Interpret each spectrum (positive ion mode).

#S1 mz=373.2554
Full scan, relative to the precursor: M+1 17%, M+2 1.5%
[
55.0541;10 [C4H7+],
56.0577;2,
60.0555;14,
70.0650;33 [C4H8N+],
71.0684;8,
72.0807;100 [C4H10N+],
73.0839;31,
84.0805;3,
112.0870;3,
115.0866;4 [C5H11N2O+],
116.0707;11 [C5H10NO2+],
116.0906;2,
117.0742;5,
130.0974;3,
142.0974;6 [C6H12N3O+],
143.1007;3,
158.0926;7 [C6H12N3O2+],
159.0960;3,
171.1490;11 [C9H19N2O+],
172.1528;10,
175.1189;23 [C6H15N4O2+ loss of C10H18N2O2],
176.1219;16,
199.1445;2,
200.1475;4,
257.1611;4 [C11H21N4O3+ loss of C5H12N2O],
258.1633;6,
339.2208;3,
357.2324;3
]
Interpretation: Ion C16H33N6O4+, likely [M+H]+ of C16H32N6O4; structure open. Class: Polypeptides. (p = 0.99). Eluted at 653 s. CE 50.
Ranked candidates for C16H32N6O4 [M+H]+: Val-Val-Arg, CC(C)C(N)C(=O)NC(C(=O)NC(CCCN=C(N)N)C(=O)O)C(C)C 0.18; not listed 0.82

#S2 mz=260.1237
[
56.0493;2,
67.0541;1,
84.0806;100 [C5H10N+ loss of C5H8N2O5],
86.0963;3,
101.1070;2,
129.1021;5 [C6H13N2O+ loss of C4H5NO4],
130.0862;2,
147.1127;4 [C6H15N2O2+ loss of C4H3NO3],
243.1702;3
]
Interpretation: Ion formula C10H18N3O5+; adduct and structure open. Class: Carboxylic acids and derivatives. (p = 0.99). Eluted at 654 s. CE 50.

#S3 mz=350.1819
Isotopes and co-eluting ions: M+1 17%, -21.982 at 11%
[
70.0651;70 [C4H8N+],
110.0711;100 [C5H8N3+],
162.1027;18 [C9H12N3+ loss of C7H12N2O4],
166.0605;23 [C7H8N3O2+ loss of C9H16N2O2],
235.1197;32 [C13H17NO3+•]
]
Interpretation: Ion C16H24N5O4+, likely [M+H]+ of C16H23N5O4; structure open. Class: Polypeptides. (p = 1.00). Eluted at 633 s. CE 50.
Ranked candidates for C16H23N5O4 [M+H]+: O=C(NC(Cc1cnc[nH]1)C(=O)N1CCCC1C(=O)O)C1CCCN1 0.46; NC(Cc1cnc[nH]1)C(=O)N1CCCC1C(=O)N1CCCC1C(=O)O 0.22; not listed 0.32

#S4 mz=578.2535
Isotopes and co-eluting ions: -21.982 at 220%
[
70.0651;100 [C4H8N+],
222.0894;51 [C13H13NNaO+],
290.3255;41,
371.0960;41 [C15H16N4NaO6+],
406.1712;48 [C18H24N5O6+ loss of C5H13N2NaO3],
543.3159;48,
578.2535;81 [C23H37N7NaO9+ precursor]
]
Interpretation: Ion C23H37N7NaO9+, likely [M+Na]+ of C23H37N7O9; structure open. Class: Polypeptides. This ion alone may not settle the call. (p = 0.92). Eluted at 637 s. CE 50.

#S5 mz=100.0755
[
41.0385;13 [C3H5+ loss of C2H5NO],
56.0494;65 [C3H6N+ loss of C2H4O],
57.0334;2,
84.0442;100 [C4H6NO+ loss of CH4],
85.0281;4
]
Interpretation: Ion formula C5H10NO+; adduct and structure open. May be an in-source fragment. (p = 0.93). Eluted at 651 s. CE 50.

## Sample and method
Species: Escherichia coli
Acquired on: Thermo Orbitrap Exploris 240
Time: 4 h
Material: culture supernatant
Strain: clinical isolate
Treatment: untreated growth control
Project: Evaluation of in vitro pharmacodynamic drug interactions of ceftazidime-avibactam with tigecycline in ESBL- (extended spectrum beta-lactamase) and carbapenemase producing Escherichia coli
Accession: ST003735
